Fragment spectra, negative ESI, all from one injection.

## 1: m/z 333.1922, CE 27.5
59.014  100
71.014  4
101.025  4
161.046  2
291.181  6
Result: Likely formula C16H30O7 ([M-H]-, ion C16H29O7-).
Peak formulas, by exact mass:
- 59.014 C2H3O2-
- 291.181 C14H27O6- (C2H2O lost)

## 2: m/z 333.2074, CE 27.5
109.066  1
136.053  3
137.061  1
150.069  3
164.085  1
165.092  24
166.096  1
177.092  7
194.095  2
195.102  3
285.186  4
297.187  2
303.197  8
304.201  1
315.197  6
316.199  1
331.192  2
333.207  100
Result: Composition C20H29O4-; not identified further.
Peak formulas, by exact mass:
- 136.053 C8H8O2-•
- 150.069 C9H10O2-•
- 165.092 C10H13O2-
- 177.092 C11H13O2-
- 195.102 C11H15O3-
- 285.186 C19H25O2- (CH4O2 lost)
- 297.187 C20H25O2- (2 H2O lost)
- 303.197 C19H27O3- (CH2O lost)
- 315.197 C20H27O3- (H2O lost)
- 333.207 C20H29O4- precursor

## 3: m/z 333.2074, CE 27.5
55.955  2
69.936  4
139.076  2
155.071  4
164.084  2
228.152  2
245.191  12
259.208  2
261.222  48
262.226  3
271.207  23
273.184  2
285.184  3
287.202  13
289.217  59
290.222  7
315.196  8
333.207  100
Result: Composition C20H29O4-; not identified further.
Peak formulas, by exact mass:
- 139.076 C8H11O2-
- 155.071 C8H11O3-
- 245.191 C17H25O- (C3H4O3 lost)
- 261.222 C18H29O- (C2O3 lost)
- 271.207 C19H27O- (CH2O3 lost)
- 287.202 C19H27O2- (CH2O2 lost)
- 289.217 C19H29O2- (CO2 lost)
- 315.196 C20H27O3- (H2O lost)
- 333.207 C20H29O4- precursor

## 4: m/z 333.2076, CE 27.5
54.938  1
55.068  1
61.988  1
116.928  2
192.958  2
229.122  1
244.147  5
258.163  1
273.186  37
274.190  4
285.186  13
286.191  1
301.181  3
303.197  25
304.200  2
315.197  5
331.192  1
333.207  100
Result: Composition C20H29O4-; not identified further.
Peak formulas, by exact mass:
- 244.147 C16H20O2-•
- 273.186 C18H25O2- (C2H4O2 lost)
- 285.186 C19H25O2- (CH4O2 lost)
- 301.181 C19H25O3- (CH4O lost)
- 303.197 C19H27O3- (CH2O lost)
- 315.197 C20H27O3- (H2O lost)
- 333.207 C20H29O4- precursor

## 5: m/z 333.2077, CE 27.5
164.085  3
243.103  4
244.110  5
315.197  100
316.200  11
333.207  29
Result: Composition C20H29O4-; not identified further. Class: Prenol lipids.
Peak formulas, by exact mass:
- 315.197 C20H27O3- (H2O lost)
- 333.207 C20H29O4- precursor

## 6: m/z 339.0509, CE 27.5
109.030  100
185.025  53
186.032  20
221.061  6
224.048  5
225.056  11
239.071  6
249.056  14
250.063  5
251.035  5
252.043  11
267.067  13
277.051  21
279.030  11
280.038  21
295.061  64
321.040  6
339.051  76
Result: Composition C18H11O7-; not identified further.
Peak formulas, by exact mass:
- 109.030 C6H5O2-
- 186.032 C11H6O3-•
- 221.061 C15H9O2-
- 225.056 C14H9O3-
- 239.071 C15H11O3- (C3O4 lost)
- 249.056 C16H9O3- (C2H2O4 lost)
- 252.043 C15H8O4-•
- 267.067 C16H11O4- (C2O3 lost)
- 277.051 C17H9O4- (CH2O3 lost)
- 295.061 C17H11O5- (CO2 lost)
- 339.051 C18H11O7- precursor

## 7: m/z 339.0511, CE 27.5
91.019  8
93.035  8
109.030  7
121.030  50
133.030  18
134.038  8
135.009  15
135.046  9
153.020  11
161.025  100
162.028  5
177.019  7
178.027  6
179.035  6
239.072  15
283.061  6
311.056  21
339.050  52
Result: Composition C18H11O7-; not identified further.
Peak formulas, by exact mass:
- 93.035 C6H5O-
- 109.030 C6H5O2-
- 121.030 C7H5O2-
- 133.030 C8H5O2-
- 153.020 C7H5O4-
- 161.025 C9H5O3-
- 177.019 C9H5O4-
- 239.072 C15H11O3- (C3O4 lost)
- 283.061 C16H11O5- (C2O2 lost)
- 311.056 C17H11O6- (CO lost)
- 339.050 C18H11O7- precursor

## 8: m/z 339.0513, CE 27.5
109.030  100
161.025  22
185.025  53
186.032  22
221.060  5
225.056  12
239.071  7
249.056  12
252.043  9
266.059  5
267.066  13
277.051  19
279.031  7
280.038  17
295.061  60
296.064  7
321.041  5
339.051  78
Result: Composition C18H11O7-; not identified further.
Peak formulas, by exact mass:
- 109.030 C6H5O2-
- 161.025 C9H5O3-
- 186.032 C11H6O3-•
- 225.056 C14H9O3-
- 239.071 C15H11O3- (C3O4 lost)
- 249.056 C16H9O3- (C2H2O4 lost)
- 267.066 C16H11O4- (C2O3 lost)
- 277.051 C17H9O4- (CH2O3 lost)
- 295.061 C17H11O5- (CO2 lost)
- 339.051 C18H11O7- precursor

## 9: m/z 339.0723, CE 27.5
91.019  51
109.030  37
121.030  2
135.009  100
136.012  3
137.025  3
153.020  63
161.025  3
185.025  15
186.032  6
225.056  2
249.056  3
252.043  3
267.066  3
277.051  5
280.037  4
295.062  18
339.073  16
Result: Likely formula C15H16O9 ([M-H]-, ion C15H15O9-).
Peak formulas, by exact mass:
- 109.030 C6H5O2-
- 153.020 C7H5O4-
- 339.073 C15H15O9- precursor

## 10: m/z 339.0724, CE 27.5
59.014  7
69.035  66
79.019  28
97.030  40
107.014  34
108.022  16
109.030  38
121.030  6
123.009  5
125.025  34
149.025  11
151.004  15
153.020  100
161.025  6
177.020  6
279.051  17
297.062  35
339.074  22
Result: Composition C15H15O9-; not identified further.
Peak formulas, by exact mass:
- 59.014 C2H3O2-
- 69.035 C4H5O-
- 79.019 C5H3O-
- 97.030 C5H5O2-
- 108.022 C6H4O2-•
- 109.030 C6H5O2-
- 121.030 C7H5O2-
- 125.025 C6H5O3-
- 149.025 C8H5O3-
- 153.020 C7H5O4-
- 161.025 C9H5O3-
- 177.020 C9H5O4-
- 279.051 C13H11O7- (C2H4O2 lost)
- 297.062 C13H13O8- (C2H2O lost)
- 339.074 C15H15O9- precursor

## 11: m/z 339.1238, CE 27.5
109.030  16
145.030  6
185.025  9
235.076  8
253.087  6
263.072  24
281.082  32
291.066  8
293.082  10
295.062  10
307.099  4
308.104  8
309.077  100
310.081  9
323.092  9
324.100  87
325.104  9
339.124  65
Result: Likely formula C20H20O5 ([M-H]-, ion C20H19O5-).
Peak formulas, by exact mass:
- 109.030 C6H5O2-
- 145.030 C9H5O2-
- 235.076 C16H11O2-
- 253.087 C16H13O3- (C4H6O2 lost)
- 263.072 C17H11O3- (C3H8O2 lost)
- 281.082 C17H13O4- (C3H6O lost)
- 291.066 C18H11O4- (C2H8O lost)
- 293.082 C18H13O4- (C2H6O lost)
- 295.062 C17H11O5- (C3H8 lost)
- 307.099 C19H15O4- (CH4O lost)
- 309.077 C18H13O5- (C2H6 lost)
- 323.092 C19H15O5- (CH4 lost)
- 324.100 C19H16O5-•
- 339.124 C20H19O5- precursor

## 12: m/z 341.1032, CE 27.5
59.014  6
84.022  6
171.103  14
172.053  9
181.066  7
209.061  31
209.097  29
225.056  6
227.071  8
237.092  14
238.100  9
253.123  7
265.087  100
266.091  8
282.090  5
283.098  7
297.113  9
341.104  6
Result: Likely formula C19H18O6 ([M-H]-, ion C19H17O6-).
Peak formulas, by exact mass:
- 59.014 C2H3O2-
- 181.066 C13H9O-
- 209.061 C14H9O2-
- 209.097 C15H13O-
- 225.056 C14H9O3-
- 227.071 C14H11O3-
- 237.092 C16H13O2-
- 265.087 C17H13O3- (C2H4O3 lost)
- 283.098 C17H15O4- (C2H2O2 lost)
- 297.113 C18H17O4- (CO2 lost)
- 341.104 C19H17O6- precursor

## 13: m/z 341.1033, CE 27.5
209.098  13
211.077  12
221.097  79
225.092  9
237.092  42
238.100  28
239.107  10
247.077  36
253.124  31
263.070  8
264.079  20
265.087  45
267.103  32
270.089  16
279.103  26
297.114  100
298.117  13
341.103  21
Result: Likely formula C19H18O6 ([M-H]-, ion C19H17O6-).
Peak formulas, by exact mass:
- 209.098 C15H13O-
- 211.077 C14H11O2-
- 221.097 C16H13O-
- 225.092 C15H13O2-
- 237.092 C16H13O2-
- 238.100 C16H14O2-•
- 239.107 C16H15O2-
- 247.077 C17H11O2- (C2H6O4 lost)
- 253.124 C17H17O2- (C2O4 lost)
- 264.079 C17H12O3-•
- 265.087 C17H13O3- (C2H4O3 lost)
- 267.103 C17H15O3- (C2H2O3 lost)
- 279.103 C18H15O3- (CH2O3 lost)
- 297.114 C18H17O4- (CO2 lost)
- 341.103 C19H17O6- precursor

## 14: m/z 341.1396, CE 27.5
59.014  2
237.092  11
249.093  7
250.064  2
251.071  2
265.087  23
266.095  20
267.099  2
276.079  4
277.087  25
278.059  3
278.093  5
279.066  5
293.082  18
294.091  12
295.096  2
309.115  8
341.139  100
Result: Likely formula C20H22O5 ([M-H]-, ion C20H21O5-).
Peak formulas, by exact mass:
- 59.014 C2H3O2-
- 237.092 C16H13O2-
- 249.093 C17H13O2- (C3H8O3 lost)
- 251.071 C16H11O3- (C4H10O2 lost)
- 265.087 C17H13O3- (C3H8O2 lost)
- 266.095 C17H14O3-•
- 276.079 C18H12O3-•
- 277.087 C18H13O3- (C2H8O2 lost)
- 279.066 C17H11O4- (C3H10O lost)
- 293.082 C18H13O4- (C2H8O lost)
- 294.091 C18H14O4-•
- 341.139 C20H21O5- precursor

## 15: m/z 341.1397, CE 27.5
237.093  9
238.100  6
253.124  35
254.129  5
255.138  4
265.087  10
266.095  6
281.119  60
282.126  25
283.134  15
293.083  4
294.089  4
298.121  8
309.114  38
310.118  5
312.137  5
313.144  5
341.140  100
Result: Composition C20H21O5-; not identified further.
Peak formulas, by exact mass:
- 237.093 C16H13O2-
- 253.124 C17H17O2- (C3H4O3 lost)
- 265.087 C17H13O3- (C3H8O2 lost)
- 281.119 C18H17O3- (C2H4O2 lost)
- 282.126 C18H18O3-•
- 283.134 C18H19O3- (C2H2O2 lost)
- 293.083 C18H13O4- (C2H8O lost)
- 298.121 C18H18O4-•
- 309.114 C19H17O4- (CH4O lost)
- 341.140 C20H21O5- precursor

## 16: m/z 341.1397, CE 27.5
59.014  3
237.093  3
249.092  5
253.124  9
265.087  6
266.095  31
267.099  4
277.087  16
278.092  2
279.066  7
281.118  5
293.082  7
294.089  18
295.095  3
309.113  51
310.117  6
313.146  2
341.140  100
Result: Composition C20H21O5-; not identified further.
Peak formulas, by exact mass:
- 59.014 C2H3O2-
- 237.093 C16H13O2-
- 249.092 C17H13O2- (C3H8O3 lost)
- 253.124 C17H17O2- (C3H4O3 lost)
- 265.087 C17H13O3- (C3H8O2 lost)
- 266.095 C17H14O3-•
- 277.087 C18H13O3- (C2H8O2 lost)
- 279.066 C17H11O4- (C3H10O lost)
- 281.118 C18H17O3- (C2H4O2 lost)
- 293.082 C18H13O4- (C2H8O lost)
- 294.089 C18H14O4-•
- 309.113 C19H17O4- (CH4O lost)
- 341.140 C20H21O5- precursor

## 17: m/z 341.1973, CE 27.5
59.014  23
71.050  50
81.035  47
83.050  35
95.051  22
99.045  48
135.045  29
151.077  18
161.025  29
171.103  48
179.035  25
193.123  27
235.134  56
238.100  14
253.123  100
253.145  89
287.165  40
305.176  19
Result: Likely formula C18H30O6 ([M-H]-, ion C18H29O6-).
Peak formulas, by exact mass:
- 59.014 C2H3O2-
- 71.050 C4H7O-
- 81.035 C5H5O-
- 83.050 C5H7O-
- 95.051 C6H7O-
- 99.045 C5H7O2-
- 135.045 C8H7O2-
- 151.077 C9H11O2-
- 161.025 C9H5O3-
- 171.103 C9H15O3-
- 179.035 C9H7O4-
- 193.123 C12H17O2-
- 235.134 C14H19O3-
- 253.123 C17H17O2- (CH12O4 lost)
- 253.145 C14H21O4- (C4H8O2 lost)
- 287.165 C18H23O3- (3 H2O lost)
- 305.176 C18H25O4- (2 H2O lost)

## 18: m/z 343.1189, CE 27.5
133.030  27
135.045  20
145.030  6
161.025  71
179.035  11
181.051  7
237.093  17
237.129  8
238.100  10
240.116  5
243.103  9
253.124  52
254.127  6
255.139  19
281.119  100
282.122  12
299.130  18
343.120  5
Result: Composition C19H19O6-; not identified further.
Peak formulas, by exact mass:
- 133.030 C8H5O2-
- 135.045 C8H7O2-
- 145.030 C9H5O2-
- 161.025 C9H5O3-
- 179.035 C9H7O4-
- 181.051 C9H9O4-
- 237.093 C16H13O2-
- 237.129 C17H17O-
- 238.100 C16H14O2-•
- 243.103 C15H15O3-
- 253.124 C17H17O2- (C2H2O4 lost)
- 255.139 C17H19O2- (C2O4 lost)
- 281.119 C18H17O3- (CH2O3 lost)
- 299.130 C18H19O4- (CO2 lost)
- 343.120 C19H19O6- precursor

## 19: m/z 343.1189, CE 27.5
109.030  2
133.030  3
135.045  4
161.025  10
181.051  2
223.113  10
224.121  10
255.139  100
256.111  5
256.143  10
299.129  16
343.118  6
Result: Composition C19H19O6-; not identified further.
Peak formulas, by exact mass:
- 161.025 C9H5O3-
- 223.113 C16H15O-
- 224.121 C16H16O-•
- 255.139 C17H19O2- (C2O4 lost)
- 299.129 C18H19O4- (CO2 lost)
- 343.118 C19H19O6- precursor

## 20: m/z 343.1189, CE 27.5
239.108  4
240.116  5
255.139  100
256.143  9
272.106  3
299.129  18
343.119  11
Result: Composition C19H19O6-; not identified further.
Peak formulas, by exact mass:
- 255.139 C17H19O2- (C2O4 lost)
- 299.129 C18H19O4- (CO2 lost)
- 343.119 C19H19O6- precursor

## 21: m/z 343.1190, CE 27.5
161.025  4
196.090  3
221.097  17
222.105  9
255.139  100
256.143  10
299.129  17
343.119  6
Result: Composition C19H19O6-; not identified further.
Peak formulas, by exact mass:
- 221.097 C16H13O-
- 255.139 C17H19O2- (C2O4 lost)
- 299.129 C18H19O4- (CO2 lost)
- 343.119 C19H19O6- precursor

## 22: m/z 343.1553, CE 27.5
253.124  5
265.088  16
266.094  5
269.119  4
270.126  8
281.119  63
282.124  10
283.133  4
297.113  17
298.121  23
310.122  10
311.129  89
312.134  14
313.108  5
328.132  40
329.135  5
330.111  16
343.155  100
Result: Likely formula C20H24O5 ([M-H]-, ion C20H23O5-).
Peak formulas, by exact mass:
- 253.124 C17H17O2- (C3H6O3 lost)
- 265.088 C17H13O3- (C3H10O2 lost)
- 269.119 C17H17O3- (C3H6O2 lost)
- 281.119 C18H17O3- (C2H6O2 lost)
- 283.133 C18H19O3- (C2H4O2 lost)
- 297.113 C18H17O4- (C2H6O lost)
- 298.121 C18H18O4-•
- 310.122 C19H18O4-•
- 311.129 C19H19O4- (CH4O lost)
- 313.108 C18H17O5- (C2H6 lost)
- 328.132 C19H20O5-•
- 343.155 C20H23O5- precursor

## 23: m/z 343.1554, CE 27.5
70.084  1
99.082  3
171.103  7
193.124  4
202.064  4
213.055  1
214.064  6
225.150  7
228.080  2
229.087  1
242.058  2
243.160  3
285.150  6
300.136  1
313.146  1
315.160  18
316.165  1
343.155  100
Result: Likely formula C20H24O5 ([M-H]-, ion C20H23O5-).
Peak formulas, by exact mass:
- 99.082 C6H11O-
- 171.103 C9H15O3-
- 193.124 C12H17O2-
- 202.064 C12H10O3-•
- 213.055 C13H9O3-
- 214.064 C13H10O3-•
- 228.080 C14H12O3-•
- 229.087 C14H13O3-
- 285.150 C18H21O3- (C2H2O2 lost)
- 315.160 C19H23O4- (CO lost)
- 343.155 C20H23O5- precursor

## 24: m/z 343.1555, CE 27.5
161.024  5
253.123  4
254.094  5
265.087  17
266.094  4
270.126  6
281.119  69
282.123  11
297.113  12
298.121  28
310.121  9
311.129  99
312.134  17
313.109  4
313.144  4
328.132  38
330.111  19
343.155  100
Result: Likely formula C20H24O5 ([M-H]-, ion C20H23O5-).
Peak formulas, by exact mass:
- 161.024 C9H5O3-
- 253.123 C17H17O2- (C3H6O3 lost)
- 265.087 C17H13O3- (C3H10O2 lost)
- 281.119 C18H17O3- (C2H6O2 lost)
- 297.113 C18H17O4- (C2H6O lost)
- 298.121 C18H18O4-•
- 311.129 C19H19O4- (CH4O lost)
- 313.109 C18H17O5- (C2H6 lost)
- 328.132 C19H20O5-•
- 343.155 C20H23O5- precursor

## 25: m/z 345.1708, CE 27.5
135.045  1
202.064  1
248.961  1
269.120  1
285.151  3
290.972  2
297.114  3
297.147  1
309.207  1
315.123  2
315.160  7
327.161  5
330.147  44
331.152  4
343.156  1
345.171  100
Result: Composition C20H25O5-; not identified further.
Peak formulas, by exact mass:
- 285.151 C18H21O3- (C2H4O2 lost)
- 297.114 C18H17O4- (C2H8O lost)
- 315.160 C19H23O4- (CH2O lost)
- 327.161 C20H23O4- (H2O lost)
- 330.147 C19H22O5-•
- 345.171 C20H25O5- precursor

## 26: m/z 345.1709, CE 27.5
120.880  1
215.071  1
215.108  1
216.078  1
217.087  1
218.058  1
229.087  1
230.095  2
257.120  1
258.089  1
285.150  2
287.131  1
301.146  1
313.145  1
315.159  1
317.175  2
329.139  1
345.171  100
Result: Composition C20H25O5-; not identified further.
Peak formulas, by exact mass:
- 215.071 C13H11O3-
- 215.108 C14H15O2-
- 217.087 C13H13O3-
- 229.087 C14H13O3-
- 230.095 C14H14O3-•
- 285.150 C18H21O3- (C2H4O2 lost)
- 301.146 C18H21O4- (C2H4O lost)
- 313.145 C19H21O4- (CH4O lost)
- 317.175 C19H25O4- (CO lost)
- 329.139 C19H21O5- (CH4 lost)
- 345.171 C20H25O5- precursor

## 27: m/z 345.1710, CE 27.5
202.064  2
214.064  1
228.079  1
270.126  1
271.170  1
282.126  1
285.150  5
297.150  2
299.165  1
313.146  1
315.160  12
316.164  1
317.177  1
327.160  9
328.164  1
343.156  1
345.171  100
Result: Composition C20H25O5-; not identified further.
Peak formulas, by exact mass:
- 202.064 C12H10O3-•
- 271.170 C18H23O2- (C2H2O3 lost)
- 285.150 C18H21O3- (C2H4O2 lost)
- 297.150 C19H21O3- (CH4O2 lost)
- 299.165 C19H23O3- (CH2O2 lost)
- 313.146 C19H21O4- (CH4O lost)
- 315.160 C19H23O4- (CH2O lost)
- 317.177 C19H25O4- (CO lost)
- 327.160 C20H23O4- (H2O lost)
- 345.171 C20H25O5- precursor

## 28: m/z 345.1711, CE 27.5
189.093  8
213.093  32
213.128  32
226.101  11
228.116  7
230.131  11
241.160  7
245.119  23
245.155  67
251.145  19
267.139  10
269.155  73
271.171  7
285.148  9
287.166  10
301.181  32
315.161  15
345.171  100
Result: Composition C20H25O5-; not identified further.
Peak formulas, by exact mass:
- 189.093 C12H13O2-
- 213.093 C14H13O2-
- 213.128 C15H17O-
- 226.101 C15H14O2-•
- 228.116 C15H16O2-•
- 230.131 C15H18O2-•
- 241.160 C17H21O-
- 245.119 C15H17O3-
- 245.155 C16H21O2-
- 251.145 C18H19O- (C2H6O4 lost)
- 267.139 C18H19O2- (C2H6O3 lost)
- 269.155 C18H21O2- (C2H4O3 lost)
- 271.171 C18H23O2- (C2H2O3 lost)
- 287.166 C18H23O3- (C2H2O2 lost)
- 301.181 C19H25O3- (CO2 lost)
- 315.161 C19H23O4- (CH2O lost)
- 345.171 C20H25O5- precursor

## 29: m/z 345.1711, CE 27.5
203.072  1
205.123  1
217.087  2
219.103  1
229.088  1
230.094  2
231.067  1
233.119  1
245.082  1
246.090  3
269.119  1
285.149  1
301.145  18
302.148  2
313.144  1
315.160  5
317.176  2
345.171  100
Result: Composition C20H25O5-; not identified further.
Peak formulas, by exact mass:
- 203.072 C12H11O3-
- 217.087 C13H13O3-
- 219.103 C13H15O3-
- 229.088 C14H13O3-
- 230.094 C14H14O3-•
- 231.067 C13H11O4-
- 233.119 C14H17O3-
- 245.082 C14H13O4-
- 246.090 C14H14O4-•
- 269.119 C17H17O3- (C3H8O2 lost)
- 285.149 C18H21O3- (C2H4O2 lost)
- 301.145 C18H21O4- (C2H4O lost)
- 313.144 C19H21O4- (CH4O lost)
- 315.160 C19H23O4- (CH2O lost)
- 317.176 C19H25O4- (CO lost)
- 345.171 C20H25O5- precursor
